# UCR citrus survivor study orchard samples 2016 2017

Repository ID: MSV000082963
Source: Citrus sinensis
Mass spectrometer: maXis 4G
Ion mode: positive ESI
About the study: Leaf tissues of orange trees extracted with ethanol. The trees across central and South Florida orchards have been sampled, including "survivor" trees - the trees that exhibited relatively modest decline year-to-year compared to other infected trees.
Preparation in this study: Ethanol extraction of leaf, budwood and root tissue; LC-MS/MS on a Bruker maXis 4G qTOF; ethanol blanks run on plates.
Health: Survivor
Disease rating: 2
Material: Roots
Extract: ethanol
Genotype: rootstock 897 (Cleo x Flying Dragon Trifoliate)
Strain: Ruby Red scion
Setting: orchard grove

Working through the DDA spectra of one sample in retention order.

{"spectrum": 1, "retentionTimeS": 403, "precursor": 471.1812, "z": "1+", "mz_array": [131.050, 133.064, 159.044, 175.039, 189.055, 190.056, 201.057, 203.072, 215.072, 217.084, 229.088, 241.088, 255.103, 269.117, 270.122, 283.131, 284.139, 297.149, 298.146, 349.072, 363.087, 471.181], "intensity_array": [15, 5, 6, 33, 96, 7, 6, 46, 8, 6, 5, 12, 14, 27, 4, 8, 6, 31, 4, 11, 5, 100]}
C29H27O6+; most likely C29H26O6 as [M+H]+. No structure assigned. Class: Coumarins and derivatives. (p = 0.91).
Assigned peaks: 131.050 C9H7O+ | 133.064 C9H9O+ | 159.044 C10H7O2+ | 175.039 C10H7O3+ | 189.055 C11H9O3+ | 201.057 C12H9O3+ | 203.072 C12H11O3+ | 215.072 C13H11O3+ | 229.088 C14H13O3+ | 241.088 C15H13O3+ | 255.103 C16H15O3+ | 269.117 C17H17O3+ | 283.131 C18H19O3+ | 297.149 C19H21O3+ | 349.072 C20H13O6+ | 363.087 C21H15O6+ | 471.181 C29H27O6+ (precursor)

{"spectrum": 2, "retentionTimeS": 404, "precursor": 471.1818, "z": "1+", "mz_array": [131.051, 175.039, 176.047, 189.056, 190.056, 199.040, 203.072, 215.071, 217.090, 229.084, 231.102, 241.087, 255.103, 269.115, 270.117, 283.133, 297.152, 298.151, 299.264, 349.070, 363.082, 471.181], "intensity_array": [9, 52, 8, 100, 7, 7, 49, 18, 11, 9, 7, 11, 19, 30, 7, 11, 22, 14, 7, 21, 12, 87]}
C29H27O6+; most likely C29H26O6 as [M+H]+. No structure assigned. (p = 0.91).
Assigned peaks: 131.051 C9H7O+ | 175.039 C10H7O3+ | 189.056 C11H9O3+ | 199.040 C12H7O3+ | 203.072 C12H11O3+ | 215.071 C13H11O3+ | 231.102 C14H15O3+ | 241.087 C15H13O3+ | 255.103 C16H15O3+ | 283.133 C18H19O3+ | 297.152 C19H21O3+ | 349.070 C20H13O6+ | 471.181 C29H27O6+ (precursor)

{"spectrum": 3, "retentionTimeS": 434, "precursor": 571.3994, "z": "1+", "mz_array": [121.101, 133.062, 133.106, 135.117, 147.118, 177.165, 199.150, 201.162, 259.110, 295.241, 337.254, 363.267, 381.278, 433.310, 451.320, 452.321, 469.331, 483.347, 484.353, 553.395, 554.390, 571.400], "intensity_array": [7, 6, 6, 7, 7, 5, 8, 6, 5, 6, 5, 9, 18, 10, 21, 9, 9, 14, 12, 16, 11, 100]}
The ion is C35H55O6+. (p = 0.99).
Assigned peaks: 121.101 C9H13+ | 135.117 C10H15+ | 147.118 C11H15+ | 177.165 C13H21+ | 199.150 C15H19+ | 295.241 C22H31+ | 337.254 C24H33O+ | 363.267 C26H35O+ | 381.278 C26H37O2+ | 451.320 C30H43O3+ | 469.331 C30H45O4+ | 483.347 C31H47O4+ | 553.395 C35H53O5+ | 571.400 C35H55O6+ (precursor)

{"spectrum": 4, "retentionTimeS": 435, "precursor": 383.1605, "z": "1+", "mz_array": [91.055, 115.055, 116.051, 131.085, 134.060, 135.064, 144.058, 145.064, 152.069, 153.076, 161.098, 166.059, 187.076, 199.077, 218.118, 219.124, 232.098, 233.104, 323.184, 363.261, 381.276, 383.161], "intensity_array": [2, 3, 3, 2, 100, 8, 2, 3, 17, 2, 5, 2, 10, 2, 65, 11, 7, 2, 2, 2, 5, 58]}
C21H23N2O5+; most likely C21H22N2O5 as [M+H]+. No structure assigned. (p = 0.94).
Assigned peaks: 134.060 C8H8NO+ | 187.076 C12H11O2+ | 218.118 C13H16NO2+ | 232.098 C13H14NO3+ | 383.161 C21H23N2O5+ (precursor)

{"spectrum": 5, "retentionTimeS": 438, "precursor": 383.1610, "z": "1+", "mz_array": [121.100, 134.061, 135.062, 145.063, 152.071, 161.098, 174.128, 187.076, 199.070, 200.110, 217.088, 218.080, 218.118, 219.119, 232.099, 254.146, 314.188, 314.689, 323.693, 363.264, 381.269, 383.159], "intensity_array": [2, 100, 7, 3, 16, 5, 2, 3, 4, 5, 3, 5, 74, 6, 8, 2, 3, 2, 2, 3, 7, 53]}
C21H23N2O5+; most likely C21H22N2O5 as [M+H]+. No structure assigned. (p = 0.92).
Assigned peaks: 134.061 C8H8NO+ | 152.071 C8H10NO2+ | 218.118 C13H16NO2+ | 232.099 C13H14NO3+ | 383.159 C21H23N2O5+ (precursor)

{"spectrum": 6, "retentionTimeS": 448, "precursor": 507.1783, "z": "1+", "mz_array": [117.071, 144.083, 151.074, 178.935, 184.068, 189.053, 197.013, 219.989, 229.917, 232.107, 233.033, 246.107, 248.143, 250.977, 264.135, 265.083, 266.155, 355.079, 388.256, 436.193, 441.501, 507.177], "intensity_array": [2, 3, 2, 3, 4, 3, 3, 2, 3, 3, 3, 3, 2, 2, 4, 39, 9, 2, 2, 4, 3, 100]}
The ion is C30H28NaO6+. Class: Coumarins and derivatives. Another ion of the same compound would help confirm this. (p = 0.91).
Assigned peaks: 117.071 C9H9+ | 151.074 C7H12NaO2+ | 189.053 C9H10NaO3+ | 265.083 C15H14NaO3+ | 507.177 C30H28NaO6+ (precursor)

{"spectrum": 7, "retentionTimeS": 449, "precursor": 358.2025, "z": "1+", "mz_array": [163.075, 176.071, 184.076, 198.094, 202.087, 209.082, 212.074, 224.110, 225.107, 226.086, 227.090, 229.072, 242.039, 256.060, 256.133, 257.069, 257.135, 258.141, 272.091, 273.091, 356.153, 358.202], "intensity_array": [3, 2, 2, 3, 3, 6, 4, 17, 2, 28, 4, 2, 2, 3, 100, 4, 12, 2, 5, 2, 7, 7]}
The ion is C21H28NO4+. (p = 0.99).
Assigned peaks: 209.082 C11H13O4+ | 224.110 C15H14NO+ | 226.086 C14H12NO2+ | 256.133 C16H18NO2+ | 272.091 C15H14NO4+ | 358.202 C21H28NO4+ (precursor)

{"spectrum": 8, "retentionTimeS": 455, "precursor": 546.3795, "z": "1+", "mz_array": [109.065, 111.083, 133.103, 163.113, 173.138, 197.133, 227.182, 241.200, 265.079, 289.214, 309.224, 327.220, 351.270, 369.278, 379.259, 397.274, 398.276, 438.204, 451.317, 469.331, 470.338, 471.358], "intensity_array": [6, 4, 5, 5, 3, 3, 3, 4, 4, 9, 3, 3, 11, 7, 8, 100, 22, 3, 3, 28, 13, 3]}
C32H52NO6+; most likely C32H48O6 as [M+NH4]+. No structure assigned. (p = 0.91).
Assigned peaks: 109.065 C7H9O+ | 133.103 C10H13+ | 163.113 C11H15O+ | 351.270 C25H35O+ | 369.278 C25H37O2+ | 397.274 C26H37O3+ | 469.331 C30H45O4+

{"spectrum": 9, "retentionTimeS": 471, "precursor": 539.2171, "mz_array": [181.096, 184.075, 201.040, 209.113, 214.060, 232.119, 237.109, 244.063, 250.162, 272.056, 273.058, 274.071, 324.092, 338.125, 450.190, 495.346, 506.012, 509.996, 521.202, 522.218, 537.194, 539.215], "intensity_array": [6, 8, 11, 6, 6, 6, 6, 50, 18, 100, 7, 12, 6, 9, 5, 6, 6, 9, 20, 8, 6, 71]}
Unassigned.

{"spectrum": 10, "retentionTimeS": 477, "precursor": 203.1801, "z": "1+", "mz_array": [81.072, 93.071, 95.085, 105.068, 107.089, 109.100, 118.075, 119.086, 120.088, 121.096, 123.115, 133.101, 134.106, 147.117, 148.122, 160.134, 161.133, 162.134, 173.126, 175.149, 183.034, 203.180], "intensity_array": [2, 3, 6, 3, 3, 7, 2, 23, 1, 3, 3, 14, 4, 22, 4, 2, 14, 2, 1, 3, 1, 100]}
The ion is C15H23+. (p = 1.00).
Assigned peaks: 93.071 C7H9+ | 95.085 C7H11+ | 119.086 C9H11+ | 133.101 C10H13+ | 147.117 C11H15+ | 161.133 C12H17+ | 175.149 C13H19+ | 203.180 C15H23+ (precursor)

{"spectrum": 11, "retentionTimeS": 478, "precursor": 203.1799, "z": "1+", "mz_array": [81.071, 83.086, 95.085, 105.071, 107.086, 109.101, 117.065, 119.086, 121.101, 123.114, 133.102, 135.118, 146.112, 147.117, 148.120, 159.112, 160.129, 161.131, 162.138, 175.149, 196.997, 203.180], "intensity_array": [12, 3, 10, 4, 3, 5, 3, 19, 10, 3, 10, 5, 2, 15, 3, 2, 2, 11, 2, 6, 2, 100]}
The ion is C15H23+. (p = 1.00).
Assigned peaks: 81.071 C6H9+ | 83.086 C6H11+ | 95.085 C7H11+ | 105.071 C8H9+ | 107.086 C8H11+ | 109.101 C8H13+ | 119.086 C9H11+ | 121.101 C9H13+ | 133.102 C10H13+ | 135.118 C10H15+ | 147.117 C11H15+ | 175.149 C13H19+ | 203.180 C15H23+ (precursor)

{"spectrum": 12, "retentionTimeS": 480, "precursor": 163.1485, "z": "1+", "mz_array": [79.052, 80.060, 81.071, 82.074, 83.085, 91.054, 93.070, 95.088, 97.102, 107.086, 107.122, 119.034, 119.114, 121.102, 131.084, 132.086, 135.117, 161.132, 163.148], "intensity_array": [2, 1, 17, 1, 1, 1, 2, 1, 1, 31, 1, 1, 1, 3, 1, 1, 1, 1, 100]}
The ion is C12H19+. (p = 1.00).
Assigned peaks: 81.071 C6H9+ | 93.070 C7H9+ | 97.102 C7H13+ | 107.086 C8H11+ | 121.102 C9H13+ | 163.148 C12H19+ (precursor)

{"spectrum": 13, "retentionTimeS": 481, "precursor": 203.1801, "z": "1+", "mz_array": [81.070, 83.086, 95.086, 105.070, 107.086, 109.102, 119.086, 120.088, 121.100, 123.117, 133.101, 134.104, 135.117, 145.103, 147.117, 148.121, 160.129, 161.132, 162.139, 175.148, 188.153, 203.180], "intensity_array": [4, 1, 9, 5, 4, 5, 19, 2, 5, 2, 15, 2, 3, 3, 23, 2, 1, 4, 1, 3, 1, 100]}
The ion is C15H23+. (p = 1.00).
Assigned peaks: 81.070 C6H9+ | 83.086 C6H11+ | 95.086 C7H11+ | 105.070 C8H9+ | 107.086 C8H11+ | 109.102 C8H13+ | 119.086 C9H11+ | 123.117 C9H15+ | 133.101 C10H13+ | 135.117 C10H15+ | 145.103 C11H13+ | 147.117 C11H15+ | 161.132 C12H17+ | 175.148 C13H19+ | 203.180 C15H23+ (precursor)

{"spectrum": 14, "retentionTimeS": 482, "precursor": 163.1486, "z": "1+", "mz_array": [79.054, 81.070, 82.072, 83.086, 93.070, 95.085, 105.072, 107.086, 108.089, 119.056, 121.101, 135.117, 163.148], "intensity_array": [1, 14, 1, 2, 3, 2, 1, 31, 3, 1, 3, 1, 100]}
The ion is C12H19+. (p = 1.00).
Assigned peaks: 81.070 C6H9+ | 83.086 C6H11+ | 93.070 C7H9+ | 95.085 C7H11+ | 107.086 C8H11+ | 121.101 C9H13+ | 163.148 C12H19+ (precursor)

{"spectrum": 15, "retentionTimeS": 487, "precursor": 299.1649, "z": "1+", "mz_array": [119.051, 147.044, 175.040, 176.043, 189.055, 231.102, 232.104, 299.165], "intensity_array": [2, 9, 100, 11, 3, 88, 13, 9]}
The ion is C19H23O3+. Class: Coumarins and derivatives. (p = 1.00).
Assigned peaks: 147.044 C9H7O2+ | 175.040 C10H7O3+ | 231.102 C14H15O3+ | 299.165 C19H23O3+ (precursor)

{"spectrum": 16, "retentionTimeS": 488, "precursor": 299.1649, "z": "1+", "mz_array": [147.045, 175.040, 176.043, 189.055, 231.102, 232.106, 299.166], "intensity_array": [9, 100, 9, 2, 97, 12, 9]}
The ion is C19H23O3+. Class: Coumarins and derivatives. (p = 1.00).
Assigned peaks: 147.045 C9H7O2+ | 175.040 C10H7O3+ | 231.102 C14H15O3+ | 299.166 C19H23O3+ (precursor)

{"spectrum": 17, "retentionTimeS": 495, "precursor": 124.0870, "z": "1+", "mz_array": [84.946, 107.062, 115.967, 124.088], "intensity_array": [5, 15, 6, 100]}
C6H10N3+; most likely C6H9N3 as [M+H]+. No structure assigned. (p = 0.95).
Structure candidates for C6H9N3 [M+H]+, most likely first: benzene-1,3,5-triamine, Nc1cc(N)cc(N)c1, p=0.35 | benzene-1,2,4-triamine, Nc1ccc(N)c(N)c1, p=0.14 | something else, p=0.51
Assigned peaks: 107.062 C6H7N2+ | 124.088 C6H10N3+ (precursor)

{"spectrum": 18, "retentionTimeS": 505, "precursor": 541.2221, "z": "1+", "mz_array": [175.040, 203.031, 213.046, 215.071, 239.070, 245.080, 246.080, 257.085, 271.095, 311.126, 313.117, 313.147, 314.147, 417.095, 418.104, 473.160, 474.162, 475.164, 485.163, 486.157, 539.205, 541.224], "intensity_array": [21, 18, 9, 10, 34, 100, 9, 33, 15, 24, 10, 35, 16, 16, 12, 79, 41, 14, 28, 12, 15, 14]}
C33H33O7+; most likely C33H32O7 as [M+H]+. No structure assigned. (p = 0.94).
Assigned peaks: 175.040 C10H7O3+ | 215.071 C13H11O3+ | 239.070 C15H11O3+ | 245.080 C14H13O4+ | 271.095 C16H15O4+ | 313.147 C19H21O4+ | 417.095 C24H17O7+ | 473.160 C28H25O7+ | 485.163 C29H25O7+ | 541.224 C33H33O7+ (precursor)

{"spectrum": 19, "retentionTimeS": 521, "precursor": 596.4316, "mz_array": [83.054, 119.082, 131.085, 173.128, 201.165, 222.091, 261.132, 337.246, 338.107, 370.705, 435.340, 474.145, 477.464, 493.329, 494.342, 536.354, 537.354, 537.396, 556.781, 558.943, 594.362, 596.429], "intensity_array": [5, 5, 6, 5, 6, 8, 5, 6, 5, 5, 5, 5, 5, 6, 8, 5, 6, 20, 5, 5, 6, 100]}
Unassigned.

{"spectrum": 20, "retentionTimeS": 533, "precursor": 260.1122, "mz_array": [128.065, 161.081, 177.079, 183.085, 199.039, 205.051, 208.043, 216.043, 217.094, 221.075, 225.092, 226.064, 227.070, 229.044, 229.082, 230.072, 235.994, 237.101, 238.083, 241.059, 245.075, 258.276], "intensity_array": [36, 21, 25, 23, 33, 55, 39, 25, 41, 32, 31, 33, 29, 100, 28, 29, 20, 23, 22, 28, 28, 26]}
Unassigned.
